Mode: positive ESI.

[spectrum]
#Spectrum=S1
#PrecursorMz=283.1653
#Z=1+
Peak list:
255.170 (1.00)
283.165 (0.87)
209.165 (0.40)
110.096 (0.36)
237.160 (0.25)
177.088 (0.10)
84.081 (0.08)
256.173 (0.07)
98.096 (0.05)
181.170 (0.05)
Peaks explained: 255.170 C13H23N2O3+, 209.165 C12H21N2O+. The ion is C14H23N2O4+. Confidence 0.94. It comes off at 4.1 min.

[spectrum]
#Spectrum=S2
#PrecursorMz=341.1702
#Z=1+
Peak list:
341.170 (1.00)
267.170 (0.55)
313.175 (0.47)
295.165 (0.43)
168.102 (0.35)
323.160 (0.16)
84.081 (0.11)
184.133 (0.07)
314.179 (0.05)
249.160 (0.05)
Peaks explained: 313.175 C15H25N2O5+, 295.165 C15H23N2O4+, 267.170 C14H23N2O3+, 168.102 C9H14NO2+. Ion C16H25N2O6+, likely [M+H]+ of C16H24N2O6; structure open. Confidence 0.87. It comes off at 4.2 min.

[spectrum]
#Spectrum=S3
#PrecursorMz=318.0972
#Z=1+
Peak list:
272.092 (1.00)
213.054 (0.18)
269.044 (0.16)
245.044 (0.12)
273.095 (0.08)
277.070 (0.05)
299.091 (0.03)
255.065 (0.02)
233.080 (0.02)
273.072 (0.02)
The ion is C16H16NO6+. Confidence 1.00. It comes off at 4.2 min.

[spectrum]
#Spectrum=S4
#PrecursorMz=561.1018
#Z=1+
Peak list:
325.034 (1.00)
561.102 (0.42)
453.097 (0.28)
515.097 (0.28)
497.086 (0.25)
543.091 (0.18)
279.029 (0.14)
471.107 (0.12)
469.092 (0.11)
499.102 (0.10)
Fragments: 515.097 C28H19O10+, 497.086 C28H17O9+, 453.097 C27H17O7+, 325.034 C17H9O7+. The ion is C29H21O12+. Confidence 0.99. It comes off at 4.2 min.

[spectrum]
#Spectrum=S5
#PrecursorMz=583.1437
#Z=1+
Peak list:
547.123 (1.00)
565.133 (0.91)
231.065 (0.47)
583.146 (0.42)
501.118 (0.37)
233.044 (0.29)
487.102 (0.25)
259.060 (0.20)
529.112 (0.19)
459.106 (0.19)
Assigned ions: 565.133 C29H25O12+, 547.123 C29H23O11+, 231.065 C13H11O4+. The ion is C29H27O13+. Confidence 0.99. It comes off at 4.2 min.

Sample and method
Sample origin: Alternaria
Mass spectrometer: Q Exactive
Study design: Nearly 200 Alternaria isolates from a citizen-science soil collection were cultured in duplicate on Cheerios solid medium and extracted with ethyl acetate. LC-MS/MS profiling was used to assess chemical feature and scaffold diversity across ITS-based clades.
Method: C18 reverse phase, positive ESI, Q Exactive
Time: 3 weeks
Extract: ethyl acetate
Material: fungal culture extract
Study: Chemical and Genetic Fungal Diversity
MassIVE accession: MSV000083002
